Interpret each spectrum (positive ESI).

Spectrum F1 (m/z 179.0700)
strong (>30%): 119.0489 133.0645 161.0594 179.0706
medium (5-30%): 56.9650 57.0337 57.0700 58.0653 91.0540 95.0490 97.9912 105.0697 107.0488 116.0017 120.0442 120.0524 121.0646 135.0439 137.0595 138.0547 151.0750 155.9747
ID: Ion C10H11O3+, likely [M+H]+ of C10H10O3; structure open. (p = 0.88). Eluted at 2.3 min.
Fragment ions: 179.0706 C10H11O3+ (precursor) | 161.0594 C10H9O2+ (H2O lost) | 151.0750 C9H11O2+ (CO lost) | 137.0595 C8H9O2+ (C2H2O lost) | 135.0439 C8H7O2+ (C2H4O lost) | 133.0645 C9H9O+ (CH2O2 lost) | 121.0646 C8H9O+ (C2H2O2 lost) | 119.0489 C8H7O+ (C2H4O2 lost) | 107.0488 C7H7O+ (C3H4O2 lost) | 105.0697 C8H9+ (C2H2O3 lost) | 95.0490 C6H7O+ (C4H4O2 lost) | 91.0540 C7H7+ (C3H4O3 lost) | 57.0337 C3H5O+

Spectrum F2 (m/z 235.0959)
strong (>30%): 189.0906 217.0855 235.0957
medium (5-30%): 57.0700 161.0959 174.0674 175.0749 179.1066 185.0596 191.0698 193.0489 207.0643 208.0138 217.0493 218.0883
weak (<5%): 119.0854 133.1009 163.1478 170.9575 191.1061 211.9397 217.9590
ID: Ion C13H15O4+, likely [M+H]+ of C13H14O4; structure open. (p = 0.82). Eluted at 2.3 min.
Fragment ions: 235.0957 C13H15O4+ (precursor) | 217.0855 C13H13O3+ (H2O lost) | 207.0643 C11H11O4+ (C2H4 lost) | 193.0489 C10H9O4+ (C3H6 lost) | 191.1061 C12H15O2+ (CO2 lost) | 191.0698 C11H11O3+ (C2H4O lost) | 189.0906 C12H13O2+ (CH2O2 lost) | 185.0596 C12H9O2+ (CH6O2 lost) | 179.1066 C11H15O2+ (C2O2 lost) | 175.0749 C11H11O2+ (C2H4O2 lost) | 161.0959 C11H13O+ (C2H2O3 lost) | 133.1009 C10H13+ | 119.0854 C9H11+ | 57.0700 C4H9+

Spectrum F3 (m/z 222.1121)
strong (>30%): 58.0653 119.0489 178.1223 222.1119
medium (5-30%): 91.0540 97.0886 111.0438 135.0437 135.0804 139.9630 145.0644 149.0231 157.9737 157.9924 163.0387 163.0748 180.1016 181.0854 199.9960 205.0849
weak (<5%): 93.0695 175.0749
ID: Composition C12H16NO3+; not identified further. (p = 1.00). Eluted at 2.4 min.
Fragment ions: 222.1119 C12H16NO3+ (precursor) | 205.0849 C12H13O3+ (NH3 lost) | 181.0854 C10H13O3+ (C2H3N lost) | 180.1016 C10H14NO2+ (C2H2O lost) | 178.1223 C11H16NO+ (CO2 lost) | 175.0749 C11H11O2+ (CH5NO lost) | 163.0748 C10H11O2+ (C2H5NO lost) | 163.0387 C9H7O3+ (C3H9N lost) | 149.0231 C8H5O3+ (C4H11N lost) | 145.0644 C10H9O+ (C2H7NO2 lost) | 135.0804 C9H11O+ (C3H5NO2 lost) | 135.0437 C8H7O2+ (C4H9NO lost) | 119.0489 C8H7O+ | 111.0438 C6H7O2+ | 93.0695 C7H9+ | 91.0540 C7H7+

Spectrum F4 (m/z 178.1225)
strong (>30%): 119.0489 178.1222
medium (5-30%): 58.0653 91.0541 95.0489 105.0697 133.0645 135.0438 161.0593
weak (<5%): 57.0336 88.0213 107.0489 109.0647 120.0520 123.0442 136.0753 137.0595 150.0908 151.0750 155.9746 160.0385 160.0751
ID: Composition C11H16NO+; not identified further. (p = 0.96). Eluted at 2.4 min.
Candidates for C11H16NO [M]+, with the chance of each: (2-formylphenyl)methyl-trimethylazanium, C[N+](C)(C)Cc1ccccc1C=O, p=13% | trimethyl(phenacyl)azanium, C[N+](C)(C)CC(=O)c1ccccc1, p=4% | (3-formylphenyl)methyl-trimethylazanium, C[N+](C)(C)Cc1cccc(C=O)c1, p=3% | not listed, p=80%
Fragment ions: 178.1222 C11H16NO+ (precursor) | 150.0908 C9H12NO+ (C2H4 lost) | 133.0645 C9H9O+ (C2H7N lost) | 119.0489 C8H7O+ (C3H9N lost) | 109.0647 C7H9O+ (C4H7N lost) | 107.0489 C7H7O+ (C4H9N lost) | 105.0697 C8H9+ (C3H7NO lost) | 95.0489 C6H7O+ (C5H9N lost) | 91.0541 C7H7+ (C4H9NO lost) | 58.0653 C3H8N+ | 57.0336 C3H5O+

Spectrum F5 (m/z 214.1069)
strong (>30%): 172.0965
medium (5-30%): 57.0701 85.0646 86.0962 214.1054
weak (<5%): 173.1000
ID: Composition C10H16NO4+; not identified further. (p = 1.00). Eluted at 2.4 min.
Fragment ions: 214.1054 C10H16NO4+ (precursor) | 172.0965 C8H14NO3+ (C2H2O lost) | 86.0962 C5H12N+ | 85.0646 C5H9O+ | 57.0701 C4H9+

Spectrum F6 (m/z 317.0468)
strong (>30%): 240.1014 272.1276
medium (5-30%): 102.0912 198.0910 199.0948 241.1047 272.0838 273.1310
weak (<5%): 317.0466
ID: No annotation. Eluted at 2.4 min.

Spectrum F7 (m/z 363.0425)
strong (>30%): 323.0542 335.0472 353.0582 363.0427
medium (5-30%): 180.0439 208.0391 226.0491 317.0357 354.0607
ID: No confident match or formula. Eluted at 2.4 min.

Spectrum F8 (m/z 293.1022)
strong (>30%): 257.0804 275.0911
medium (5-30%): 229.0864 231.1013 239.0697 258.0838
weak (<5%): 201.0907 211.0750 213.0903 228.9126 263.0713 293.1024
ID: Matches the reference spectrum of Altenuene. Formula C15H16O6, ion [M+H]+, structure COc1cc(O)c2c(c1)C1=CC(O)C(O)CC1(C)OC2=O. (Benzopyrans). Eluted at 2.4 min.
Fragment ions: 293.1024 C15H17O6+ (precursor) | 275.0911 C15H15O5+ (H2O lost) | 257.0804 C15H13O4+ (2 H2O lost) | 239.0697 C15H11O3+ (3 H2O lost) | 231.1013 C14H15O3+ (CH2O3 lost) | 229.0864 C14H13O3+ (CH2O2 + H2O lost) | 213.0903 C14H13O2+ (CH4O4 lost) | 211.0750 C14H11O2+ (CH6O4 lost) | 201.0907 C13H13O2+ (C2H4O4 lost)

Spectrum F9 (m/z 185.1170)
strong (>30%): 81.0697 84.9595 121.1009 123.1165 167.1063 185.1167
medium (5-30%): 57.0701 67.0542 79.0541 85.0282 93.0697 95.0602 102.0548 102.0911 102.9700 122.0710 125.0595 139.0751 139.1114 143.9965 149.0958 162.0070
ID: Ion C10H17O3+, likely [M+H]+ of C10H16O3; structure open. (p = 0.92). Eluted at 2.5 min.
Fragment ions: 185.1167 C10H17O3+ (precursor) | 167.1063 C10H15O2+ (H2O lost) | 149.0958 C10H13O+ (2 H2O lost) | 139.1114 C9H15O+ (CH2O2 lost) | 139.0751 C8H11O2+ (C2H6O lost) | 125.0595 C7H9O2+ (C3H8O lost) | 123.1165 C9H15+ (CH2O3 lost) | 121.1009 C9H13+ (CH2O2 + H2O lost) | 93.0697 C7H9+ (C3H8O3 lost) | 85.0282 C4H5O2+ | 81.0697 C6H9+ | 79.0541 C6H7+ | 67.0542 C5H7+ | 57.0701 C4H9+

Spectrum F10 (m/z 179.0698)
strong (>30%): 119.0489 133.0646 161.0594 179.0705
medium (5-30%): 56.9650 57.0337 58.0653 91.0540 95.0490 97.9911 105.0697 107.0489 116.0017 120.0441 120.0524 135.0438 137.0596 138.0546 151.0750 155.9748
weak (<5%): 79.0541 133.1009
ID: Ion C10H11O3+, likely [M+H]+ of C10H10O3; structure open. (p = 0.88). Eluted at 2.5 min.
Fragment ions: 179.0705 C10H11O3+ (precursor) | 161.0594 C10H9O2+ (H2O lost) | 151.0750 C9H11O2+ (CO lost) | 137.0596 C8H9O2+ (C2H2O lost) | 135.0438 C8H7O2+ (C2H4O lost) | 133.0646 C9H9O+ (CH2O2 lost) | 119.0489 C8H7O+ (C2H4O2 lost) | 107.0489 C7H7O+ (C3H4O2 lost) | 105.0697 C8H9+ (C2H2O3 lost) | 95.0490 C6H7O+ (C4H4O2 lost) | 91.0540 C7H7+ (C3H4O3 lost) | 79.0541 C6H7+ | 57.0337 C3H5O+

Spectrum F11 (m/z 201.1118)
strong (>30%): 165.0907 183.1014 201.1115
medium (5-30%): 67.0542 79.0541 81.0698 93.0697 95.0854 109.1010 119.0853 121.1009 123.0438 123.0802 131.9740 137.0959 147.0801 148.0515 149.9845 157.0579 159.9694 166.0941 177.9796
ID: Composition C10H17O4+; not identified further. (p = 1.00). Eluted at 2.5 min.
Fragment ions: 201.1115 C10H17O4+ (precursor) | 183.1014 C10H15O3+ (H2O lost) | 165.0907 C10H13O2+ (2 H2O lost) | 147.0801 C10H11O+ (3 H2O lost) | 137.0959 C9H13O+ (CH2O2 + H2O lost) | 123.0802 C8H11O+ (C2H6O3 lost) | 123.0438 C7H7O2+ (C3H10O2 lost) | 121.1009 C9H13+ (CH4O4 lost) | 119.0853 C9H11+ (CH6O4 lost) | 109.1010 C8H13+ (C2H4O4 lost) | 95.0854 C7H11+ | 93.0697 C7H9+ | 81.0698 C6H9+ | 79.0541 C6H7+ | 67.0542 C5H7+

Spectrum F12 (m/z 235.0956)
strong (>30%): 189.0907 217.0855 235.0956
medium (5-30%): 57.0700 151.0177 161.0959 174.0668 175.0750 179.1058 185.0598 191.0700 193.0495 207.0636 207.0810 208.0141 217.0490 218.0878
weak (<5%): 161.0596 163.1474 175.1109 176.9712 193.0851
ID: Ion C13H15O4+, likely [M+H]+ of C13H14O4; structure open. (p = 0.83). Eluted at 2.5 min.
Fragment ions: 235.0956 C13H15O4+ (precursor) | 217.0855 C13H13O3+ (H2O lost) | 193.0495 C10H9O4+ (C3H6 lost) | 191.0700 C11H11O3+ (C2H4O lost) | 189.0907 C12H13O2+ (CH2O2 lost) | 185.0598 C12H9O2+ (CH6O2 lost) | 179.1058 C11H15O2+ (C2O2 lost) | 175.0750 C11H11O2+ (C2H4O2 lost) | 161.0959 C11H13O+ (C2H2O3 lost) | 57.0700 C4H9+

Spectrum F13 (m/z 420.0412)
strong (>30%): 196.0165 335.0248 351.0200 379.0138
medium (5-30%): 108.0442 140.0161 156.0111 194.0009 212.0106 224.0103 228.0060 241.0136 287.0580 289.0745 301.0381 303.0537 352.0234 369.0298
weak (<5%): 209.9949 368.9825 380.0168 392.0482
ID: No confident match or formula. Eluted at 2.5 min.

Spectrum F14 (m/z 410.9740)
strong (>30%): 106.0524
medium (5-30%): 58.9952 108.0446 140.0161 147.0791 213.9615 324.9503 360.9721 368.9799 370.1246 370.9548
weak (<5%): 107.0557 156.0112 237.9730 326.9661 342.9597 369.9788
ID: Unknown. Eluted at 2.6 min.

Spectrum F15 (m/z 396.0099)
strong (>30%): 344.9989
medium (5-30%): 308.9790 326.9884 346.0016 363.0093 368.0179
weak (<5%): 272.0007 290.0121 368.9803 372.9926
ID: Unassigned. Eluted at 2.6 min.

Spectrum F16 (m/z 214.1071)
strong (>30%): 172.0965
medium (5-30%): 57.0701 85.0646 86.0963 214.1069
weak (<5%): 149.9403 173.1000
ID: Composition C10H16NO4+; not identified further. (p = 1.00). Eluted at 2.6 min.
Fragment ions: 214.1069 C10H16NO4+ (precursor) | 172.0965 C8H14NO3+ (C2H2O lost) | 86.0963 C5H12N+ | 85.0646 C5H9O+ | 57.0701 C4H9+

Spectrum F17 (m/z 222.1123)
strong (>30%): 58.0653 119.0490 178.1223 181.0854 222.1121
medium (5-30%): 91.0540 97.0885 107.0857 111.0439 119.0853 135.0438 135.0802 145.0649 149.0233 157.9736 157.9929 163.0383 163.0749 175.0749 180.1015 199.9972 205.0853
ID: Composition C12H16NO3+; not identified further. (p = 1.00). Eluted at 2.6 min.
Fragment ions: 222.1121 C12H16NO3+ (precursor) | 205.0853 C12H13O3+ (NH3 lost) | 181.0854 C10H13O3+ (C2H3N lost) | 180.1015 C10H14NO2+ (C2H2O lost) | 178.1223 C11H16NO+ (CO2 lost) | 175.0749 C11H11O2+ (CH5NO lost) | 163.0749 C10H11O2+ (C2H5NO lost) | 163.0383 C9H7O3+ (C3H9N lost) | 149.0233 C8H5O3+ (C4H11N lost) | 145.0649 C10H9O+ (C2H7NO2 lost) | 135.0802 C9H11O+ (C3H5NO2 lost) | 135.0438 C8H7O2+ (C4H9NO lost) | 119.0853 C9H11+ | 119.0490 C8H7O+ | 111.0439 C6H7O2+ | 107.0857 C8H11+ | 91.0540 C7H7+

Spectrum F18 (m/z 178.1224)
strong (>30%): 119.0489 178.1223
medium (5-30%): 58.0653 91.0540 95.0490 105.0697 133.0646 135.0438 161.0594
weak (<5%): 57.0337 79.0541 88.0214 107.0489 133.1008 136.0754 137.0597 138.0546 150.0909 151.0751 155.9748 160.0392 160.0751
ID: Composition C11H16NO+; not identified further. (p = 0.96). Eluted at 2.6 min.
Candidates for C11H16NO [M]+, with the chance of each: (2-formylphenyl)methyl-trimethylazanium, C[N+](C)(C)Cc1ccccc1C=O, p=13% | trimethyl(phenacyl)azanium, C[N+](C)(C)CC(=O)c1ccccc1, p=4% | (3-formylphenyl)methyl-trimethylazanium, C[N+](C)(C)Cc1cccc(C=O)c1, p=3% | not listed, p=80%
Fragment ions: 178.1223 C11H16NO+ (precursor) | 150.0909 C9H12NO+ (C2H4 lost) | 136.0754 C8H10NO+ (C3H6 lost) | 133.1008 C10H13+ (CH3NO lost) | 133.0646 C9H9O+ (C2H7N lost) | 119.0489 C8H7O+ (C3H9N lost) | 107.0489 C7H7O+ (C4H9N lost) | 105.0697 C8H9+ (C3H7NO lost) | 95.0490 C6H7O+ (C5H9N lost) | 91.0540 C7H7+ (C4H9NO lost) | 79.0541 C6H7+ (C5H9NO lost) | 58.0653 C3H8N+ | 57.0337 C3H5O+

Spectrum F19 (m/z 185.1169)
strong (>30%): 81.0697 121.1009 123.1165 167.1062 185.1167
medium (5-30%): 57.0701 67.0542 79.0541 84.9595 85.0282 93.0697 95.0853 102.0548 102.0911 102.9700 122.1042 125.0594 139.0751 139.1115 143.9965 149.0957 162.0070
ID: Ion C10H17O3+, likely [M+H]+ of C10H16O3; structure open. (p = 0.92). Eluted at 2.6 min.
Fragment ions: 185.1167 C10H17O3+ (precursor) | 167.1062 C10H15O2+ (H2O lost) | 149.0957 C10H13O+ (2 H2O lost) | 139.1115 C9H15O+ (CH2O2 lost) | 139.0751 C8H11O2+ (C2H6O lost) | 125.0594 C7H9O2+ (C3H8O lost) | 123.1165 C9H15+ (CH2O3 lost) | 121.1009 C9H13+ (CH2O2 + H2O lost) | 95.0853 C7H11+ (C3H6O3 lost) | 93.0697 C7H9+ (C3H8O3 lost) | 85.0282 C4H5O2+ | 81.0697 C6H9+ | 79.0541 C6H7+ | 67.0542 C5H7+ | 57.0701 C4H9+

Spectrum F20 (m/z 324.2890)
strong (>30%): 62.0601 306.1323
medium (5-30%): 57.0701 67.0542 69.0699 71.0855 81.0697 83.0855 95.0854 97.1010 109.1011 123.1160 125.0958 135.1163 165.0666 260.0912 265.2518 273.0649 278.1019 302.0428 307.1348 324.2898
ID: [M+H]+ of NAE 18:2, C20H37NO2 (rule-based lipid annotation). Eluted at 2.7 min.
Fragment ions: 324.2898 C20H38NO2+ (precursor) | 265.2518 C18H33O+ (C2H5NO lost) | 135.1163 C10H15+ | 125.0958 C8H13O+ | 123.1160 C9H15+ | 109.1011 C8H13+ | 97.1010 C7H13+ | 95.0854 C7H11+ | 83.0855 C6H11+ | 81.0697 C6H9+ | 71.0855 C5H11+ | 69.0699 C5H9+ | 67.0542 C5H7+ | 62.0601 C2H8NO+ | 57.0701 C4H9+

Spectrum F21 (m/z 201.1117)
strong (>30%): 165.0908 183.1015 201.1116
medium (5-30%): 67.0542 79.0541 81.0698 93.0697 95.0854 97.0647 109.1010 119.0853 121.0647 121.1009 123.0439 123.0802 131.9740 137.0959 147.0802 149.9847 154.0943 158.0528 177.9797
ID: Composition C10H17O4+; not identified further. (p = 1.00). Eluted at 2.7 min.
Fragment ions: 201.1116 C10H17O4+ (precursor) | 183.1015 C10H15O3+ (H2O lost) | 165.0908 C10H13O2+ (2 H2O lost) | 147.0802 C10H11O+ (3 H2O lost) | 137.0959 C9H13O+ (CH2O2 + H2O lost) | 123.0802 C8H11O+ (C2H6O3 lost) | 123.0439 C7H7O2+ (C3H10O2 lost) | 121.1009 C9H13+ (CH4O4 lost) | 121.0647 C8H9O+ (C2H8O3 lost) | 119.0853 C9H11+ (CH6O4 lost) | 109.1010 C8H13+ (C2H4O4 lost) | 97.0647 C6H9O+ | 95.0854 C7H11+ | 93.0697 C7H9+ | 81.0698 C6H9+ | 79.0541 C6H7+ | 67.0542 C5H7+

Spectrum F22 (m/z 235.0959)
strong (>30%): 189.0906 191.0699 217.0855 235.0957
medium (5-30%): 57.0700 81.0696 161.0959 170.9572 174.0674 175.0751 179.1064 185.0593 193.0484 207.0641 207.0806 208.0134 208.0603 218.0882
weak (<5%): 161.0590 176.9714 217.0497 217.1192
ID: Ion C13H15O4+, likely [M+H]+ of C13H14O4; structure open. (p = 0.82). Eluted at 2.7 min.
Fragment ions: 235.0957 C13H15O4+ (precursor) | 217.0855 C13H13O3+ (H2O lost) | 207.0641 C11H11O4+ (C2H4 lost) | 193.0484 C10H9O4+ (C3H6 lost) | 191.0699 C11H11O3+ (C2H4O lost) | 189.0906 C12H13O2+ (CH2O2 lost) | 185.0593 C12H9O2+ (CH6O2 lost) | 179.1064 C11H15O2+ (C2O2 lost) | 175.0751 C11H11O2+ (C2H4O2 lost) | 161.0959 C11H13O+ (C2H2O3 lost) | 161.0590 C10H9O2+ (C3H6O2 lost) | 81.0696 C6H9+ | 57.0700 C4H9+

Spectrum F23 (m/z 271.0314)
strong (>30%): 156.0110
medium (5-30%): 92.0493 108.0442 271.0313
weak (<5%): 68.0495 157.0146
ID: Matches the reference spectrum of sulfamethizole. Formula C9H10N4O2S2, ion [M+H]+, structure Cc1nnc(NS(=O)(=O)c2ccc(N)cc2)s1. (Benzene and substituted derivatives). Eluted at 2.7 min.
Fragment ions: 271.0313 C9H11N4O2S2+ (precursor) | 156.0110 C6H6NO2S+ | 108.0442 C6H6NO+ | 92.0493 C6H6N+

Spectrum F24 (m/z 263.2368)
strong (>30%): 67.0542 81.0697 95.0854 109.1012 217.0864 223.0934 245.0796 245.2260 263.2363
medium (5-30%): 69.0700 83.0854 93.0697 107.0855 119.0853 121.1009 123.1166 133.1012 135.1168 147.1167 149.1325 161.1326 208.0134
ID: Composition C18H31O+; not identified further. (p = 1.00). Eluted at 2.8 min.
Fragment ions: 263.2363 C18H31O+ (precursor) | 245.2260 C18H29+ (H2O lost) | 161.1326 C12H17+ | 149.1325 C11H17+ | 147.1167 C11H15+ | 135.1168 C10H15+ | 133.1012 C10H13+ | 123.1166 C9H15+ | 121.1009 C9H13+ | 119.0853 C9H11+ | 109.1012 C8H13+ | 107.0855 C8H11+ | 95.0854 C7H11+ | 93.0697 C7H9+ | 83.0854 C6H11+ | 81.0697 C6H9+ | 69.0700 C5H9+ | 67.0542 C5H7+

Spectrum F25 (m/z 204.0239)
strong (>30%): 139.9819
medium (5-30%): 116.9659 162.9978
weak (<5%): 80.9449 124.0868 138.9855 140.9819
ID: Unknown. Eluted at 2.8 min.

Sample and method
Acquired on: Q Exactive
Study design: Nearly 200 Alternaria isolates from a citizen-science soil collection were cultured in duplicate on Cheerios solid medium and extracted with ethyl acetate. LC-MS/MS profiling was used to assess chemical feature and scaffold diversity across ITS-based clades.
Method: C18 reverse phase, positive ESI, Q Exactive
Run type: standard
Extract: ethyl acetate
Study: Chemical and Genetic Fungal Diversity
Accession: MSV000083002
